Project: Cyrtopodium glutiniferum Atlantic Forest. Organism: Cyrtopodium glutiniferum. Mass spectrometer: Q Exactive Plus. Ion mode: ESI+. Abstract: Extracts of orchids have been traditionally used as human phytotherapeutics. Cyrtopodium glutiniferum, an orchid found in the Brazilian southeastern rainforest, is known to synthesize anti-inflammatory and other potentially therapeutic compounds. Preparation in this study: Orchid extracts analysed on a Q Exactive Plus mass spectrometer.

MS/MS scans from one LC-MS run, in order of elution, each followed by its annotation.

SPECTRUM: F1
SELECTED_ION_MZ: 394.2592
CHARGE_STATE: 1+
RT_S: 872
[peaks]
79.0550,38 C6H7+
81.0707,76 C6H9+
87.0449,117 C4H7O2+
93.0706,39 C7H9+
95.0863,80 C7H11+
100.0766,39 C5H10NO+
102.0558,102 C4H8NO2+
107.0498,33 C7H7O+
119.0859,39 C9H11+
120.0665,37 C4H10NO3+
137.0608,81 C8H9O2+
262.2176,42 C17H28NO+
275.2037,87
290.2126,187 C18H28NO2+
293.2125,36 C18H29O3+
308.2235,175 C18H30NO3+
376.2521,133
394.2613,1000 precursor
$$$$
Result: Ion formula C22H36NO5+; adduct and structure open. Estimated probability 0.99.

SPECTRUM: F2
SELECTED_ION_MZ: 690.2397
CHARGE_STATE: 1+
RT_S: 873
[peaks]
137.0601,1000 C8H9O2+
138.0634,64
151.0394,698 C8H7O3+
152.0428,50
169.0500,107 C8H9O4+
313.0926,170 C14H17O8+
$$$$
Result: Ion C33H40NO15+, likely [M+NH4]+ of C33H36O15; structure open. Class: Tannins. Estimated probability 0.94.

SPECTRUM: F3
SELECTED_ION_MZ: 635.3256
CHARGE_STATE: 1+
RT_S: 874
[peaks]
137.0601,16 C8H9O2+
185.0425,15 C6H10NaO5+
203.0532,34 C6H12NaO6+
311.2200,39 C16H32NaO4+
411.2727,116 C21H40NaO6+
412.2772,25
427.2675,131 C21H40NaO7+
428.2721,33
455.2628,58 C22H40NaO8+
456.2675,17
473.2735,252 C22H42NaO9+
474.2770,73
635.3264,1000 precursor
$$$$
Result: Ion C28H52NaO14+, likely [M+Na]+ of C28H52O14; structure open. Estimated probability 0.96.
Possible structures for C28H52O14 [M+Na]+ (probability): CC(CCCCCCCCCCCC(CC(=O)O)OC1OC(CO)C(O)C(O)C1O)OC1OC(CO)C(O)C(O)C1O (in silico), p=0.06; O=C(O)C(O)CCCCCCCCCCCCCCOC1OC(CO)C(OC2OC(CO)C(O)C(O)C2O)C(O)C1O, p=0.05; O=C(O)CCCCCCCCCCCCCC(O)COC1OC(CO)C(OC2OC(CO)C(O)C(O)C2O)C(O)C1O, p=0.04; other, p=0.85

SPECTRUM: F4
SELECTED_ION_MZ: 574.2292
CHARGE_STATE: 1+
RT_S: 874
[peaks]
137.0601,1000 C8H9O2+
138.0636,70
213.0920,48 C14H13O2+
223.0762,67 C15H11O2+
271.0971,482 C16H15O4+
272.1007,73
433.1508,245 C22H25O9+
434.1546,65
557.2029,94 C29H33O11+
558.2075,43
$$$$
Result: Ion C29H36NO11+, likely [M+NH4]+ of C29H32O11; structure open. Estimated probability 0.98.

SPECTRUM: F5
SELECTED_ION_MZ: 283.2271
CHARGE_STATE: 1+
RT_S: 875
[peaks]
57.0708,650 C4H9+
67.0551,684 C5H7+
69.0707,537 C5H9+
81.0706,795 C6H9+
83.0863,365 C6H11+
89.0604,589
91.0549,321 C7H7+
93.0707,420 C7H9+
95.0863,996 C7H11+
105.0705,338 C8H9+
107.0863,475 C8H11+
109.1018,623 C8H13+
114.9619,671
125.0966,364 C8H13O+
147.1173,334 C11H15+
247.1696,417
265.1808,524
265.2167,1000 C17H29O2+
$$$$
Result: Ion C17H31O3+, likely [M+H]+ of C17H30O3; structure open. Estimated probability 0.94.

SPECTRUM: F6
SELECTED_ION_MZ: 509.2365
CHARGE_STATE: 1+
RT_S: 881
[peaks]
85.0290,23 C4H5O2+
107.0498,51 C7H7O+
109.1018,45 C8H13+
121.0652,58 C8H9O+
127.0393,24 C6H7O3+
137.0598,20 C8H9O2+
173.1183,78 C9H17O3+
244.1058,19
245.0644,92 C8H14NaO7+
289.0535,433 C9H14NaO9+
290.0576,45
295.2287,25 C18H31O3+
509.2376,1000 precursor
$$$$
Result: Ion C24H38NaO10+, likely [M+Na]+ of C24H38O10; structure open. Estimated probability 0.94.

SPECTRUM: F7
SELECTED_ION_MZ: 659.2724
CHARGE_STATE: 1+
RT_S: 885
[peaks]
107.0502,121 C7H7O+
137.0605,52 C8H9O2+
172.0396,154 C10H6NO2+
198.0912,108 C11H10N4+•
204.0662,235 C11H10NO3+
215.1181,90 C13H15N2O+
243.1134,853 C14H15N2O2+
244.1170,121
255.1131,60 C15H15N2O2+
285.1241,715 C16H17N2O3+
286.1268,161
303.1347,1000 C16H19N2O4+
304.1378,208
627.2516,182
628.2482,73
$$$$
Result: Ion C35H39N4O9+, likely [M+H]+ of C35H38N4O9; structure open. Class: Tetrapyrroles and derivatives. Estimated probability 0.93.
Possible structures for C35H38N4O9 [M+H]+ (probability): COC(=O)C1C(=O)c2c([nH]c(Cc3[nH]c(C=O)c(C)c3CCO)c2C)C1c1[nH]c(C=C2NC(=O)C(C3CO3)=C2C)c(C)c1CCC(=O)O (in silico), p=0.10; other, p=0.90

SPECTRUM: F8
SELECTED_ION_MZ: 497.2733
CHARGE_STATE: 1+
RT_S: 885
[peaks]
203.0530,449 C6H12NaO6+
245.0634,109 C8H14NaO7+
317.2096,1000 C18H30NaO3+
318.2129,223
497.2727,739 precursor
$$$$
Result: Ion C24H42NaO9+, likely [M+Na]+ of C24H42O9; structure open. Estimated probability 0.97.

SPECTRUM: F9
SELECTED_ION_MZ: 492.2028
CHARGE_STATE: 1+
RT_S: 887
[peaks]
91.0548,117 C7H7+
93.0704,159 C7H9+
121.0655,643 C8H9O+
137.0601,610 C8H9O2+
201.0551,399 C12H9O3+
249.0912,107
265.0865,169 C17H13O3+
277.0883,218 C18H13O3+
290.0571,161
293.0815,198 C18H13O4+
305.0816,374 C19H13O4+
307.0977,303 C19H15O4+
325.1073,505
337.1073,397
355.1174,105
462.1918,637
463.1931,141
492.2024,1000 precursor
$$$$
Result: Ion formula C28H30NO7+; adduct and structure open. Class: 2-arylbenzofuran flavonoids. Estimated probability 0.99.

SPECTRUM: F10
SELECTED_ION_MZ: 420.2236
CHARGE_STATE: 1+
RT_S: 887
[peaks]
69.0343,113 C4H5O+
81.0341,52 C5H5O+
81.0706,1000 C6H9+
82.0741,55
85.0291,376 C4H5O2+
87.0084,127 C3H3O3+
95.0863,93 C7H11+
97.0291,115 C5H5O2+
99.0446,50 C5H7O2+
105.0189,421 C3H5O4+
109.0290,75 C6H5O2+
127.0395,313 C6H7O3+
137.1329,947 C10H17+
138.1364,89
145.0498,130 C6H9O4+
231.0505,162 C9H11O7+
249.0612,284 C9H13O8+
$$$$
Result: Ion C19H34NO9+, likely [M+NH4]+ of C19H30O9; structure open. Estimated probability 0.97.
Possible structures for C19H30O9 [M+NH4]+ (probability): C=CC(C)(CCC=C(C)C)OC1OC(COC(=O)CC(=O)O)C(O)C(O)C1O, p=0.44; CC(C)=CCCC(C)=CCOC1OC(COC(=O)CC(=O)O)C(O)C(O)C1O, p=0.33; other, p=0.23

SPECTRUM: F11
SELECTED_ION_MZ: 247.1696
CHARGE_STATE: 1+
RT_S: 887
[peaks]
67.0550,124 C5H7+
79.0549,133 C6H7+
81.0706,156 C6H9+
91.0549,166 C7H7+
93.0706,204 C7H9+
95.0864,196 C7H11+
105.0705,180 C8H9+
107.0860,148 C8H11+
119.0860,140 C9H11+
131.0860,355 C10H11+
133.1021,175 C10H13+
145.1018,315 C11H13+
159.1169,129 C12H15+
187.1487,976 C14H19+
188.1516,186
201.1650,165 C15H21+
229.1604,215 C16H21O+
247.1696,1000 precursor
$$$$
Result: Ion formula C16H23O2+; adduct and structure open. Estimated probability 1.00.

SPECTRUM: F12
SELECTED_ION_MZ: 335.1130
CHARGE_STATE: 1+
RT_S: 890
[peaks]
145.0650,71 C10H9O+
173.0601,73 C11H9O2+
205.0866,89 C12H13O3+
215.0708,82 C13H11O3+
218.0583,187 C12H10O4+•
233.0809,86
259.0973,127 C15H15O4+
261.0765,1000 C14H13O5+
262.0797,178
295.1515,66
335.1137,318 precursor
$$$$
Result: Ion C17H19O7+, likely [M+H]+ of C17H18O7; structure open. Estimated probability 0.76.

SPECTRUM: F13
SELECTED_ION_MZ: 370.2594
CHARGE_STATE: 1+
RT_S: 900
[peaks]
67.0550,620 C5H7+
74.0609,478 C3H8NO+
79.0549,490 C6H7+
81.0706,784 C6H9+
83.0861,569 C6H11+
93.0705,677 C7H9+
95.0863,767 C7H11+
107.0861,784 C8H11+
109.1020,645 C8H13+
120.0659,551 C4H10NO3+
121.1018,455 C9H13+
123.0809,451 C8H11O+
275.2005,507
289.1812,773 C18H25O3+
293.2128,479 C18H29O3+
307.1912,1000 C18H27O4+
325.2018,792 C18H29O5+
352.2509,589 C20H34NO4+
$$$$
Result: Ion formula C20H36NO5+; adduct and structure open. Estimated probability 0.99.

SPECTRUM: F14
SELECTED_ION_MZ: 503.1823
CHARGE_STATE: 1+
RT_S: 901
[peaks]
107.0498,1000 C7H7O+
108.0530,64
130.0656,212 C9H8N+
159.0923,128 C10H11N2+
185.0715,52 C11H9N2O+
188.0711,140 C11H10NO2+
201.1033,50 C12H13N2O+
227.0818,186 C13H11N2O2+
236.1072,54 C16H14NO+
245.0926,388 C13H13N2O3+
246.0956,45
273.0879,63 C14H13N2O4+
291.0984,564 C14H15N2O5+
292.1013,59
397.1407,345 C21H21N2O6+
398.1437,135
$$$$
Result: Ion C28H27N2O7+, likely [M+H]+ of C28H26N2O7; structure open. Class: Carboxylic acids and derivatives. Estimated probability 0.97.

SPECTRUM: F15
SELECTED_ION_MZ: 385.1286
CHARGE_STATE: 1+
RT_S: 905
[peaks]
137.0603,82 C8H9O2+
175.0759,101 C11H11O2+
235.0760,54 C16H11O2+
247.0757,38 C17H11O2+
249.0911,36
251.0706,39 C16H11O3+
253.0866,37 C16H13O3+
263.0707,40 C17H11O3+
264.0775,43
265.0874,54 C17H13O3+
267.1024,49 C17H15O3+
279.1015,36
295.0981,41 C18H15O4+
307.0975,203 C19H15O4+
308.1022,49
323.0923,52 C19H15O5+
325.1079,50 C19H17O5+
385.1291,1000 precursor
$$$$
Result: Ion formula C21H21O7+; adduct and structure open. Estimated probability 0.93.

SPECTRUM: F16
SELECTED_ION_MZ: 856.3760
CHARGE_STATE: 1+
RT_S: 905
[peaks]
107.0496,112 C7H7O+
167.0708,913 C9H11O3+
173.0600,275 C11H9O2+
181.0500,683 C9H9O4+
191.0707,378 C11H11O3+
203.0708,173 C12H11O3+
205.0862,220 C12H13O3+
217.0868,114 C13H13O3+
247.0972,240 C14H15O4+
307.1193,232 C16H19O6+
416.1471,316
417.1555,657 C22H25O8+
443.1703,181 C34H21N+•
565.2081,1000 C31H33O10+
566.2112,338
595.2170,279
613.2306,423 C32H37O12+
614.2333,172
$$$$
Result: Ion formula C44H58NO16+; adduct and structure open. Class: Furanoid lignans. Estimated probability 0.93.

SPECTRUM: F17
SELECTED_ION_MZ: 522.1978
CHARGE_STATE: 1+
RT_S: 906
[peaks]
69.0342,315 C4H5O+
69.0705,114 C5H9+
81.0705,81 C6H9+
85.0292,491 C4H5O2+
93.0705,74 C7H9+
97.0291,968 C5H5O2+
99.0446,113 C5H7O2+
101.0240,638 C4H5O3+
107.0497,1000 C7H7O+
119.0344,109 C4H7O4+
127.0399,898 C6H7O3+
137.0594,78
145.0418,154
243.1024,994 C15H15O3+
244.1053,212
263.0762,787
419.2389,106
478.3110,509
$$$$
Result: Ion C25H32NO11+, likely [M+NH4]+ of C25H28O11; structure open. Class: Stilbenes. Estimated probability 0.99.

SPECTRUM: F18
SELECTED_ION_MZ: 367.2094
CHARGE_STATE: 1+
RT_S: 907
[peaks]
81.0704,5 C6H9+
95.0861,6 C7H11+
120.0660,15
279.1564,20
349.1639,6
349.2000,54 C18H30NaO5+
350.2005,5
367.2118,1000 precursor
$$$$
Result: Ion C18H32NaO6+, likely [M+Na]+ of C18H32O6; structure open. Estimated probability 0.91.

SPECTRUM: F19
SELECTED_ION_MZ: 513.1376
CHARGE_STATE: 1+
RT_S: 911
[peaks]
185.0429,12 C6H10NaO5+
227.0528,23 C8H12NaO6+
265.0841,47 C15H14NaO3+
266.0877,7
271.0426,48
351.2143,10
427.1370,20
469.1480,72 C23H26NaO9+
470.1522,18
513.1383,1000 precursor
$$$$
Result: Ion C24H26NaO11+, likely [M+Na]+ of C24H26O11; structure open. Estimated probability 0.99.

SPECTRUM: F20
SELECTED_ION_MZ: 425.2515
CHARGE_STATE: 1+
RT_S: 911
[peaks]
131.0494,33 C9H7O+
157.0652,87 C11H9O+
203.0531,298 C6H12NaO6+
204.0573,19
256.1335,28
327.1717,26
425.2523,1000 precursor
$$$$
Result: Ion C21H38NaO7+, likely [M+Na]+ of C21H38O7; structure open. Class: Prenol lipids. Estimated probability 0.93.

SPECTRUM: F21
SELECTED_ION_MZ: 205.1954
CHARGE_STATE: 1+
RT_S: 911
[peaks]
81.0342,138
81.0706,157 C6H9+
88.0223,151
93.0706,142 C7H9+
95.0862,126 C7H11+
107.0861,179 C8H11+
109.1019,137 C8H13+
116.0534,350
121.1016,92 C9H13+
123.1173,1000 C9H15+
124.1206,122
135.1172,545 C10H15+
136.1207,87
145.0652,120
149.0237,121
149.1329,234 C11H17+
188.0713,115
205.1957,151 precursor
$$$$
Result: Ion formula C15H25+; adduct and structure open. Estimated probability 1.00.

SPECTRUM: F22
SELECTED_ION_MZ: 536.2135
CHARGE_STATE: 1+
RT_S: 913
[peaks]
83.0862,120 C6H11+
85.0289,146 C4H5O2+
95.0863,78 C7H11+
97.0290,61 C5H5O2+
97.1015,62 C7H13+
127.0393,136 C6H7O3+
137.0596,62 C8H9O2+
147.1173,63 C11H15+
225.0902,68
239.2007,161 C15H27O2+
243.1021,1000 C15H15O3+
244.1058,150
257.2122,63
267.1031,354 C17H15O3+
275.2224,129
309.1121,158
402.2378,304
455.1343,71
$$$$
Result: Ion C26H34NO11+, likely [M+NH4]+ of C26H30O11; structure open. Estimated probability 0.95.

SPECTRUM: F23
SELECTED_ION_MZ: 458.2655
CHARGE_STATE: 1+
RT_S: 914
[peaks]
72.0816,42 C4H10N+
86.0972,98 C5H12N+
129.0705,110 C10H9+
132.1022,41 C6H14NO2+
157.0652,1000 C11H9O+
158.0686,142
203.1400,49 C9H19N2O3+
228.1389,134 C15H18NO+
256.1339,409 C16H18NO2+
257.1371,85
$$$$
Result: Ion C25H36N3O5+, likely [M+H]+ of C25H35N3O5; structure open. Estimated probability 0.78.

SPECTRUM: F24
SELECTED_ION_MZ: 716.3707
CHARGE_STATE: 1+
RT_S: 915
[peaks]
69.0344,140 C4H5O+
81.0706,206 C6H9+
85.0292,540 C4H5O2+
87.0085,145 C3H3O3+
95.0863,455 C7H11+
97.0292,182 C5H5O2+
105.0189,314 C3H5O4+
109.0292,175 C6H5O2+
109.1017,283 C8H13+
123.1174,160 C9H15+
127.0396,341 C6H7O3+
207.0655,231 C11H11O4+
207.2112,163 C15H27+
225.2219,337 C15H29O+
231.0509,130 C9H11O7+
271.2275,1000 C16H31O3+
272.2315,201
289.2382,334 C16H33O4+
$$$$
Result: Ion C31H58NO17+, likely [M+NH4]+ of C31H54O17; structure open. Estimated probability 0.93.

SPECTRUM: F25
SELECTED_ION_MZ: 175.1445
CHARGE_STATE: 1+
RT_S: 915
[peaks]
74.0609,430 C3H8NO+
80.0503,223 C5H6N+
81.0341,175 C5H5O+
81.0704,172 C6H9+
83.0862,190 C6H11+
85.0290,178 C4H5O2+
88.0401,1000 C3H6NO2+
91.0549,255 C7H7+
100.0399,198
105.0705,232
119.0861,417
133.1019,323
143.1183,777 C7H15N2O+
147.1170,157
148.0762,278
158.0817,661
158.1180,166 C8H16NO2+
175.1462,968 precursor
$$$$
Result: Ion formula C8H19N2O2+; adduct and structure open. Estimated probability 0.97.
Possible structures for C8H18N2O2 [M+H]+ (probability): methyl N-(6-aminohexyl)carbamate, COC(=O)NCCCCCCN, p=0.05; NCCCCCCNC(=O)CO (in silico), p=0.05; other, p=0.90

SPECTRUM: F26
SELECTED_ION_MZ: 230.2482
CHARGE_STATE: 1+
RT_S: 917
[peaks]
57.0708,78 C4H9+
62.0610,58 C2H8NO+
69.0345,42
71.0864,45 C5H11+
86.0608,157
104.0714,31
144.0816,33
156.1752,100 C10H22N+
174.1858,624 C10H24NO+
175.1892,101
213.0663,37
230.2485,1000 precursor
$$$$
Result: Ion C14H32NO+, likely [M+H]+ of C14H31NO; structure open. Estimated probability 0.95.

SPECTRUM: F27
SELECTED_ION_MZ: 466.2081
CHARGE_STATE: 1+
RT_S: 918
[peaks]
69.0343,129 C4H5O+
81.0343,137 C5H5O+
85.0293,107 C4H5O2+
103.0397,86 C4H7O3+
109.0290,191 C6H5O2+
121.0654,734 C8H9O+
127.0394,152 C6H7O3+
137.0601,255 C8H9O2+
151.0758,334 C9H11O2+
187.0605,154 C8H11O5+
205.0710,97 C8H13O6+
245.1180,1000 C15H17O3+
246.1212,216
269.1179,257 C17H17O3+
287.1279,116
311.1289,104
335.1282,170
353.1381,106
$$$$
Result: Ion C23H32NO9+, likely [M+NH4]+ of C23H28O9; structure open. Estimated probability 1.00.
Possible structures for C23H28O9 [M+NH4]+ (probability): COc1cc(CCc2cccc(O)c2)cc(OC2OC(COC(C)=O)C(O)C(O)C2O)c1 (in silico), p=0.13; other, p=0.87

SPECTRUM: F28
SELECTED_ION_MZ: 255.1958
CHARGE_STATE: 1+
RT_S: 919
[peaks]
67.0551,349 C5H7+
69.0706,248 C5H9+
79.0549,226 C6H7+
81.0707,651 C6H9+
83.0862,181 C6H11+
93.0707,268 C7H9+
95.0862,1000 C7H11+
107.0861,184 C8H11+
109.1019,616 C8H13+
121.1019,245 C9H13+
125.0964,237 C8H13O+
157.0652,365
197.0970,372
207.0805,178
219.1745,192 C15H23O+
237.1484,154
237.1851,609 C15H25O2+
238.1886,214
$$$$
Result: Ion formula C15H27O3+; adduct and structure open. Estimated probability 1.00.

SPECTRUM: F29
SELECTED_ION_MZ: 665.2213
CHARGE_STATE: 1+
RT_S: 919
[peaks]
137.0603,22 C8H9O2+
217.0490,9 C10H10NaO4+
231.0632,17 C11H12NaO4+
401.1226,9 C19H22NaO8+
425.1232,45 C21H22NaO8+
426.1270,8
440.1451,157 C22H25NaO8+•
441.1504,56
665.2224,1000 precursor
$$$$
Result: Ion C33H38NaO13+, likely [M+Na]+ of C33H38O13; structure open. Estimated probability 0.98.
Possible structures for C33H38O13 [M+Na]+ (probability): HDPP-syringaresinol, COc1cc(C(=O)C(CO)Oc2c(OC)cc(C3OCC4C(c5cc(OC)c(O)c(OC)c5)OCC34)cc2OC)cc(OC)c1O (in silico), p=0.23; other, p=0.77
